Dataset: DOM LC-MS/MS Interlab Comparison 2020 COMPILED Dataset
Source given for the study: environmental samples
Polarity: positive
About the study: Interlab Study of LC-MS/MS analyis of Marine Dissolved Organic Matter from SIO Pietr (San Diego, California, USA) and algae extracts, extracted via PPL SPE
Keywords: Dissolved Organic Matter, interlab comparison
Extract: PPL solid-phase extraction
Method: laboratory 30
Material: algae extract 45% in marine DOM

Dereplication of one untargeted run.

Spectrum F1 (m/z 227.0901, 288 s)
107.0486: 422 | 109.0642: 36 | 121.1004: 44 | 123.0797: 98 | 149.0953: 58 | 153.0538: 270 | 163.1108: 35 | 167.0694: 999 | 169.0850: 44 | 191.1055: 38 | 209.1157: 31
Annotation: Composition C11H15O5+; not identified further. Confidence 1.00.
Peak formulas, by exact mass: m/z 107.0486 C7H7O+; m/z 123.0797 C8H11O+; m/z 149.0953 C10H13O+; m/z 153.0538 C8H9O3+; m/z 167.0694 C9H11O3+; m/z 169.0850 C9H13O3+

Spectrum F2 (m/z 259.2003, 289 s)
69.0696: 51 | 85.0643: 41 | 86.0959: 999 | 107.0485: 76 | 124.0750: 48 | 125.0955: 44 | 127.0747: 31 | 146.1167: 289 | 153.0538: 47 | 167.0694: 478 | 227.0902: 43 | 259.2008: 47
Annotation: Likely formula C13H26N2O3 ([M+H]+, ion C13H27N2O3+). Class: Carboxylic acids and derivatives. Confidence 0.98.
Peak formulas, by exact mass: m/z 69.0696 C5H9+; m/z 85.0643 C5H9O+; m/z 86.0959 C5H12N+; m/z 107.0485 C7H7O+; m/z 124.0750 C7H10NO+; m/z 125.0955 C8H13O+; m/z 146.1167 C7H16NO2+; m/z 259.2008 precursor

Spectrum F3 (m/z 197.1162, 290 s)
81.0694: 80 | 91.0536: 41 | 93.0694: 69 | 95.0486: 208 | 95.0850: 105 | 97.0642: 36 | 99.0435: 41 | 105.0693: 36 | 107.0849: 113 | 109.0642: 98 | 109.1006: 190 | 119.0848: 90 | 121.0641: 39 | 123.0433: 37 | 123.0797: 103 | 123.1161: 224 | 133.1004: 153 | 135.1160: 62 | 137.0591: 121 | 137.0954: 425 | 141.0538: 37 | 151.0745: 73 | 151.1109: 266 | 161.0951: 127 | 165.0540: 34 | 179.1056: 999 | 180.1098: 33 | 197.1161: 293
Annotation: Likely formula C11H16O3 ([M+H]+, ion C11H17O3+). Confidence 0.75.
Structure candidates for C11H16O3 [M+H]+, most likely first: Loliolide, CC1(C)CC(O)CC2(C)OC(=O)C=C12 (0.14); none of these (0.86)
Peak formulas, by exact mass: m/z 81.0694 C6H9+; m/z 91.0536 C7H7+; m/z 93.0694 C7H9+; m/z 95.0486 C6H7O+; m/z 95.0850 C7H11+; m/z 99.0435 C5H7O2+; m/z 107.0849 C8H11+; m/z 109.0642 C7H9O+; m/z 109.1006 C8H13+; m/z 119.0848 C9H11+; m/z 123.0797 C8H11O+; m/z 123.1161 C9H15+; m/z 133.1004 C10H13+; m/z 135.1160 C10H15+; m/z 137.0591 C8H9O2+; m/z 137.0954 C9H13O+; m/z 151.0745 C9H11O2+; m/z 151.1109 C10H15O+; m/z 161.0951 C11H13O+; m/z 179.1056 C11H15O2+; m/z 197.1161 precursor

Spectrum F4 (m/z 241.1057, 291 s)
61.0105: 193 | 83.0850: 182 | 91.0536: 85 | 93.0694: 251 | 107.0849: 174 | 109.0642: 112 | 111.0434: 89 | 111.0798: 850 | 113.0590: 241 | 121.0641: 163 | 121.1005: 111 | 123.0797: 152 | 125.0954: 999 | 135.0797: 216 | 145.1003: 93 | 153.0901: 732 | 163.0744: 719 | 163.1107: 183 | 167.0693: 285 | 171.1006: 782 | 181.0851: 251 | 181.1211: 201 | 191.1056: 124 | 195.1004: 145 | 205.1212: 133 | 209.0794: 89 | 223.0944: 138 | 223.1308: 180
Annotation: Composition C12H17O5+; not identified further. Confidence 0.99.
Peak formulas, by exact mass: m/z 83.0850 C6H11+; m/z 91.0536 C7H7+; m/z 93.0694 C7H9+; m/z 107.0849 C8H11+; m/z 109.0642 C7H9O+; m/z 111.0434 C6H7O2+; m/z 111.0798 C7H11O+; m/z 113.0590 C6H9O2+; m/z 121.0641 C8H9O+; m/z 123.0797 C8H11O+; m/z 125.0954 C8H13O+; m/z 135.0797 C9H11O+; m/z 145.1003 C11H13+; m/z 153.0901 C9H13O2+; m/z 163.0744 C10H11O2+; m/z 163.1107 C11H15O+; m/z 167.0693 C9H11O3+; m/z 171.1006 C9H15O3+; m/z 181.0851 C10H13O3+; m/z 195.1004 C11H15O3+; m/z 209.0794 C11H13O4+; m/z 223.0944 C12H15O4+

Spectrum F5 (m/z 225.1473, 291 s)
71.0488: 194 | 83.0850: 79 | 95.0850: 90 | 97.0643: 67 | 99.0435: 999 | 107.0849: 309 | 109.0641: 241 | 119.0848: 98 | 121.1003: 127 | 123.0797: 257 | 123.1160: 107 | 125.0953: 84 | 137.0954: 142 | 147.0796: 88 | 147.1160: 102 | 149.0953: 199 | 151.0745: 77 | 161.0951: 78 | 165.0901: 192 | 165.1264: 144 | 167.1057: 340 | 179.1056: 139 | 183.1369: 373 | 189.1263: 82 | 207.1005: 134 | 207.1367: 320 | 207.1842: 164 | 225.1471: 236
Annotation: Composition C13H21O3+; not identified further. Confidence 1.00.
Peak formulas, by exact mass: m/z 71.0488 C4H7O+; m/z 83.0850 C6H11+; m/z 95.0850 C7H11+; m/z 97.0643 C6H9O+; m/z 99.0435 C5H7O2+; m/z 107.0849 C8H11+; m/z 109.0641 C7H9O+; m/z 119.0848 C9H11+; m/z 123.0797 C8H11O+; m/z 123.1160 C9H15+; m/z 125.0953 C8H13O+; m/z 137.0954 C9H13O+; m/z 147.0796 C10H11O+; m/z 147.1160 C11H15+; m/z 149.0953 C10H13O+; m/z 151.0745 C9H11O2+; m/z 161.0951 C11H13O+; m/z 165.0901 C10H13O2+; m/z 165.1264 C11H17O+; m/z 167.1057 C10H15O2+; m/z 179.1056 C11H15O2+; m/z 183.1369 C11H19O2+; m/z 189.1263 C13H17O+; m/z 207.1367 C13H19O2+; m/z 225.1471 precursor
